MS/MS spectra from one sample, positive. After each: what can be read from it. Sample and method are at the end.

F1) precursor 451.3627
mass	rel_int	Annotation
57.070	10	C4H9+
71.085	21	C5H11+
73.064	4	C4H9O+
83.085	3
85.101	19	C6H13+
87.043	2
89.059	100
97.100	4
107.070	8	C4H11O3+
111.117	2
113.132	2
117.091	4
130.086	6
133.085	61
151.096	2
171.117	3
172.124	3
177.111	12
195.122	2
211.146	4
324.206	4
Assignment: C24H51O7+; most likely C24H50O7 as [M+H]+. No structure assigned. Class: Organooxygen compounds. Estimated probability 0.95. Eluted at 10.1 min.
Ranked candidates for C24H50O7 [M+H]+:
0.30 Hexaethylene glycol monododecyl ether, CCCCCCCCCCCCOCCOCCOCCOCCOCCOCCO
0.70 not listed

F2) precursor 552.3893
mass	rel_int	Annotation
156.101	15	C8H14NO2+
196.133	4
310.200	19	C17H28NO4+
322.237	3
365.268	7	C22H37O4+
370.237	3
460.341	4
478.351	10	C28H48NO5+
490.388	3
516.366	11	C31H50NO5+
534.377	100	C31H52NO6+
552.388	62	C31H54NO7+ precursor
Assignment: Ion formula probably C31H54NO7+. Estimated probability 0.75. Eluted at 8.1 min.

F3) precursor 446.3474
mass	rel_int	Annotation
136.061	1
144.102	1	C7H14NO2+
236.148	2	C10H22NO5+
254.247	1	C16H32NO+
255.250	1
285.241	1	C17H33O3+
409.255	2
410.258	11
428.334	1
446.346	100	C24H48NO6+ precursor
Assignment: LDGTS 14:0, C24H47NO6, [M+H]+; lyso-DGTS or lyso-DGTA betaine lipid by its class-specific fragments. Branching and the place of the chain on the backbone are not determined. Eluted at 8.7 min.

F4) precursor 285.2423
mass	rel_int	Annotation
57.070	5	C4H9+
67.054	2	C5H7+
69.069	3	C5H9+
71.085	10	C5H11+
81.069	5	C6H9+
83.085	2	C6H11+
85.101	8	C6H13+
89.059	2
95.085	10	C7H11+
97.101	4	C7H13+
103.075	2	C5H11O2+
109.101	7	C8H13+
111.116	3	C8H15+
123.116	5	C9H15+
137.132	2	C10H17+
211.205	6	C14H27O+
225.128	2
229.216	8	C14H29O2+
243.137	2
247.226	2	C14H31O3+
267.175	2
285.242	100	C17H33O3+ precursor
Assignment: Composition C17H33O3+; not identified further. Estimated probability 1.00. Eluted at 9.1 min.

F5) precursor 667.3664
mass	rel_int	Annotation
125.096	3
184.073	3
203.127	6	C10H19O4+
225.109	16	C10H18NaO4+
443.262	7	C23H39O8+
465.244	100	C23H38NaO8+
466.244	3
667.363	33	C33H56NaO12+ precursor
Assignment: C33H56NaO12+; most likely C33H56O12 as [M+Na]+. No structure assigned. Estimated probability 0.99. Eluted at 10.2 min.
Ranked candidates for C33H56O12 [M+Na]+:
0.20 COC(=O)CCCCCCCC(=O)OCC(COC(=O)CCCCCCCC(=O)OC)OC(=O)CCCCCCCC(=O)OC (in silico)
0.80 not listed

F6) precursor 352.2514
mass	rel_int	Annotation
81.069	3
95.085	3
109.101	5	C8H13+
123.117	3
124.006	35	C2H6NO3S+
252.268	9	C17H34N+
260.208	2
334.240	100	C17H36NO3S+
352.254	8
Assignment: C17H38NO4S+; most likely C17H37NO4S as [M+H]+. No structure assigned. Class: Organic sulfonic acids and derivatives. Estimated probability 0.99. Eluted at 8.7 min.
Ranked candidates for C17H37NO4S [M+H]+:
0.30 Capnine, CC(C)CCCCCCCCCCCC(O)C(N)CS(=O)(=O)O
0.08 CCCCCCCCCCCCCCC(O)C(N)CS(=O)(=O)O (in silico)
0.62 not listed

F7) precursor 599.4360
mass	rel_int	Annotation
57.033	5	C3H5O+
59.049	100	C3H7O+
64.074	3
77.021	3
81.957	3
84.944	3
95.049	6
99.080	4	C6H11O+
101.096	4	C6H13O+
112.904	3
115.075	11	C6H11O2+
117.090	79	C6H13O2+
134.922	3
158.118	3
175.133	9	C9H19O3+
268.264	3
321.296	3
359.337	5
385.471	3
471.231	8
471.343	3
558.000	5
Assignment: Formula C30H62O11, ion [M+H]+. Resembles PPG (10) (CC(O)COC(C)COC(C)COC(C)COC(C)COC(C)COC(C)COC(C)COC(C)COC(C)CO) but not peak for peak; possibly an isomer. Class: Organic oxygen compounds / Organooxygen compounds. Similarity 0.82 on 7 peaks. Eluted at 8.4 min.

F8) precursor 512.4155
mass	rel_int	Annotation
57.069	10	C4H9+
71.085	16	C5H11+
73.064	5	C4H9O+
85.101	18	C6H13+
87.044	4	C4H7O2+
89.059	100	C4H9O2+
97.101	3
99.116	3
107.070	8	C4H11O3+
111.116	2
117.091	6	C6H13O2+
130.085	5
133.085	100	C6H13O3+
151.096	3
169.194	3
170.117	3
177.111	23	C8H17O4+
186.148	3
239.148	5	C10H23O6+
257.246	5	C16H33O2+
283.175	3
327.200	8	C14H31O8+
Assignment: Composition C26H58NO8+; not identified further. Class: Organooxygen compounds. Estimated probability 0.99. Eluted at 10.1 min.

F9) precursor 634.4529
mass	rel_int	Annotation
71.085	21	C5H11+
85.101	15	C6H13+
87.044	18	C4H7O2+
89.059	94	C4H9O2+
107.070	8	C4H11O3+
121.064	20	C8H9O+
130.086	6
131.070	7	C6H11O3+
133.085	100	C6H13O3+
135.080	6	C9H11O+
147.080	13	C10H11O+
149.096	11	C10H13O+
163.112	8	C11H15O+
165.090	26	C10H13O2+
177.112	22	C8H17O4+
184.073	14	C9H12O4+•
193.122	5	C12H17O2+
209.117	7	C12H17O3+
247.205	63	C17H27O+
273.220	7	C19H29O+
291.231	89	C19H31O2+
465.354	6
Assignment: Composition C33H64NO10+; not identified further. Estimated probability 1.00. Eluted at 9.9 min.

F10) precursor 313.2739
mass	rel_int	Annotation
57.070	5	C4H9+
69.069	3	C5H9+
71.085	10	C5H11+
81.069	8	C6H9+
83.085	10	C6H11+
85.101	11	C6H13+
91.054	29	C7H7+
95.085	13	C7H11+
97.101	4	C7H13+
109.101	10	C8H13+
111.080	40	C7H11O+
121.100	3	C9H13+
123.116	6	C9H15+
133.101	4	C10H13+
149.023	19
218.129	4
229.085	3
239.236	5	C16H31O+
257.246	9	C16H33O2+
277.216	7
285.148	4
313.272	100	C19H37O3+ precursor
Assignment: Composition C19H37O3+; not identified further. Estimated probability 1.00. Eluted at 9.6 min.

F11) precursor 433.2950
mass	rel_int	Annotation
81.070	4
83.049	10	C5H7O+
95.085	6	C7H11+
97.065	3
107.085	4
109.101	5	C8H13+
119.085	4
121.101	6	C9H13+
125.059	8	C7H9O2+
133.101	5	C10H13+
135.116	6	C10H15+
143.070	100	C7H11O3+
147.116	4
153.091	3
159.116	4	C12H15+
161.132	4	C12H17+
163.111	3
175.148	6	C13H19+
199.148	4
235.169	3
273.220	5	C19H29O+
291.233	4
Assignment: Composition C26H41O5+; not identified further. Estimated probability 1.00. Eluted at 10.0 min.

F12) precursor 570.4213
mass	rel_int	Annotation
56.036	2
65.912	3
89.060	5	C4H9O2+
92.917	2
95.099	2
123.866	3
133.086	9	C6H13O3+
149.994	4
160.185	3
162.019	18
215.127	26	C11H19O4+
227.200	100	C14H27O2+
311.293	33	C20H39O2+
315.168	3
359.182	3
448.073	3
454.893	3
534.308	5
Assignment: C28H60NO10+; most likely C28H56O10 as [M+NH4]+. No structure assigned. Class: Fatty Acyls. Estimated probability 0.97. Eluted at 9.8 min.
Ranked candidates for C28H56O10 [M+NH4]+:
0.46 CCCCCCCCCCCC(=O)OCCOCCOCCOCCOCCOCCOCCOCCO
0.54 not listed

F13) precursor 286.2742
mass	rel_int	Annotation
71.085	8	C5H11+
81.069	12	C6H9+
83.085	13	C6H11+
95.085	15	C7H11+
97.100	33	C7H13+
100.075	9	C5H10NO+
109.100	16	C8H13+
111.080	8	C7H11O+
111.116	16	C8H15+
114.091	19	C6H12NO+
121.101	13	C9H13+
123.116	11	C9H15+
128.106	13	C7H14NO+
135.116	19	C10H15+
139.111	10	C9H15O+
149.132	17	C11H17+
163.147	20
177.163	15
195.174	8
233.226	44	C17H29+
251.236	27	C17H31O+
268.262	100	C17H34NO+
Assignment: Composition C17H36NO2+; not identified further. Class: Fatty Acyls. Estimated probability 1.00. Eluted at 10.0 min.

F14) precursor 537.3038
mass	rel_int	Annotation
303.192	3
309.131	2
321.203	11	C17H30NaO4+
322.207	2
393.187	13	C19H30NaO7+
394.191	2
411.198	2
429.260	6	C24H38NaO5+
433.218	2
447.270	7	C24H40NaO6+
519.292	91	C27H44NaO8+
520.295	22
537.302	100	C27H46NaO9+ precursor
Assignment: C27H46NaO9+; most likely C27H46O9 as [M+Na]+. No structure assigned. Estimated probability 0.96. Eluted at 8.6 min.

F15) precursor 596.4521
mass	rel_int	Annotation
111.080	8	C7H11O+
156.101	50	C8H14NO2+
198.149	5	C11H20NO2+
237.185	4	C15H25O2+
240.160	6
266.211	11	C16H28NO2+
284.221	16	C16H30NO3+
294.205	19	C17H28NO3+
295.230	7
312.216	64	C17H30NO4+
313.219	13
324.253	6	C19H34NO3+
500.409	8	C32H54NO3+
518.419	11	C32H56NO4+
536.428	4	C32H58NO5+
542.419	21	C34H56NO4+
543.422	9
560.429	74	C34H58NO5+
561.432	38
578.440	100	C34H60NO6+
579.443	49
596.450	99	C34H62NO7+ precursor
Assignment: Composition C34H62NO7+; not identified further. Estimated probability 0.91. Eluted at 8.5 min.

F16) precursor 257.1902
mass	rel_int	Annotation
95.085	2	C7H11+
123.080	5	C8H11O+
131.085	2	C10H11+
133.101	2	C10H13+
135.116	10	C10H15+
137.096	2	C9H13O+
145.101	2	C11H13+
159.116	2	C12H15+
161.132	4	C12H17+
171.116	4	C13H15+
173.096	2	C12H13O+
173.132	13	C13H17+
187.111	2	C13H15O+
187.148	4	C14H19+
199.148	2	C15H19+
201.127	4	C14H17O+
201.163	1	C15H21+
215.143	2	C15H19O+
215.179	9	C16H23+
229.194	6	C17H25+
239.179	4	C18H23+
257.189	100	C18H25O+ precursor
Assignment: Composition C18H25O+; not identified further. Estimated probability 1.00. Eluted at 9.9 min.

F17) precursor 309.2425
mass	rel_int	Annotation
71.085	4
81.070	2
95.085	3
99.080	5	C6H11O+
109.101	2
121.101	4
133.101	2
135.116	3
137.095	2
139.111	4	C9H15O+
147.117	2
151.111	8	C10H15O+
161.132	3
165.127	4	C11H17O+
179.143	3
221.152	7	C14H21O2+
235.111	6
249.221	3
253.122	10
259.205	3
277.215	100	C18H29O2+
309.243	40	C19H33O3+ precursor
Assignment: Composition C19H33O3+; not identified further. Class: Fatty Acyls. Estimated probability 1.00. Eluted at 9.9 min.

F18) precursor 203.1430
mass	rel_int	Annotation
157.101	1	C12H13+
161.096	17	C11H13O+
161.132	1	C12H17+
170.108	1
175.111	4	C12H15O+
185.132	9	C14H17+
203.142	100	C14H19O+ precursor
Assignment: Composition C14H19O+; not identified further. Estimated probability 1.00. Eluted at 9.4 min.

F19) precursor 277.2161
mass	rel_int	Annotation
81.069	4	C6H9+
93.069	5	C7H9+
95.085	4	C7H11+
107.085	7	C8H11+
109.101	4	C8H13+
111.044	4	C6H7O2+
119.085	3	C9H11+
121.101	14	C9H13+
133.101	5	C10H13+
135.116	22	C10H15+
137.059	32	C8H9O2+
147.116	5	C11H15+
149.096	3	C10H13O+
149.132	16	C11H17+
161.132	3	C12H17+
163.147	6	C12H19+
207.137	3	C13H19O2+
221.153	4	C14H21O2+
231.174	5	C16H23O+
235.168	4	C15H23O2+
259.205	5	C18H27O+
277.215	100	C18H29O2+ precursor
Assignment: Composition C18H29O2+; not identified further. Estimated probability 1.00. Eluted at 9.0 min.

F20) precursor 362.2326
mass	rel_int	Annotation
88.039	3
91.054	2
129.069	3
135.116	3
174.091	27	C11H12NO+
175.075	6	C11H11O2+
192.101	100	C11H14NO2+
210.112	93	C11H16NO3+
344.221	16	C21H30NO3+
362.232	18	C21H32NO4+ precursor
Assignment: C21H32NO4+; most likely C21H31NO4 as [M+H]+. No structure assigned. Estimated probability 0.72. Eluted at 8.1 min.

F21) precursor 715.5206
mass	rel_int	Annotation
57.034	7	C3H5O+
59.049	100	C3H7O+
95.970	3
97.064	3
99.080	8	C6H11O+
101.095	4	C6H13O+
104.106	3
115.075	16	C6H11O2+
117.090	83	C6H13O2+
121.101	3
130.086	6
135.101	4	C6H15O3+
148.096	8
158.081	20
175.132	19	C9H19O3+
184.073	3
218.101	20
233.174	5	C12H25O4+
373.982	3
494.882	4
549.354	5
679.429	5
Assignment: PPG (12), CC(O)COC(C)COC(C)COC(C)COC(C)COC(C)COC(C)COC(C)COC(C)COC(C)COC(C)COC(C)CO; C36H74O13, [M+H]+. No standard was run. Class: Organooxygen compounds. Estimated probability 0.91. Eluted at 9.1 min.
Ranked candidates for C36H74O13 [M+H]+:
0.91 PPG (12), CC(O)COC(C)COC(C)COC(C)COC(C)COC(C)COC(C)COC(C)COC(C)COC(C)COC(C)COC(C)CO
0.09 not listed

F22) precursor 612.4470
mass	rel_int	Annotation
108.994	1
156.101	15	C8H14NO2+
170.952	1
184.072	2
196.133	3	C11H18NO2+
284.185	5	C15H26NO4+
288.169	2
292.188	3
302.195	2
310.202	11
318.277	1
328.211	9	C17H30NO5+
338.229	2
480.551	1
514.364	2
534.411	3
538.763	1
552.418	4
558.411	6	C34H56NO5+
576.424	35	C34H58NO6+
594.434	62	C34H60NO7+
612.445	100	C34H62NO8+ precursor
Assignment: Ion formula probably C34H62NO8+. Estimated probability 0.58. Eluted at 8.4 min.

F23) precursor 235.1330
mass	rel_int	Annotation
111.053	38
147.117	2
151.039	100	C8H7O3+
161.096	3
161.132	2
175.111	4	C12H15O+
175.148	3
179.070	2
179.107	3
189.127	3
189.163	3
193.122	2
207.137	7	C13H19O2+
217.122	17	C14H17O2+
217.157	3
235.132	27	C14H19O3+ precursor
Assignment: Composition C14H19O3+; not identified further. Estimated probability 1.00. Eluted at 9.2 min.

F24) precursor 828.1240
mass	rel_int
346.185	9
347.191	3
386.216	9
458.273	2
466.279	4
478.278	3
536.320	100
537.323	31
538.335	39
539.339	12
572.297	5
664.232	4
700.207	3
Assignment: Not annotated. Eluted at 8.2 min.

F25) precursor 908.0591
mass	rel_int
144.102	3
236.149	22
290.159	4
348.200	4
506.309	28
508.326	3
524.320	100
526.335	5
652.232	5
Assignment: No confident match or formula. Eluted at 8.2 min.

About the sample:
Source given for the study: environmental samples
Instrument: LTQ Orbitrap Elite
Material: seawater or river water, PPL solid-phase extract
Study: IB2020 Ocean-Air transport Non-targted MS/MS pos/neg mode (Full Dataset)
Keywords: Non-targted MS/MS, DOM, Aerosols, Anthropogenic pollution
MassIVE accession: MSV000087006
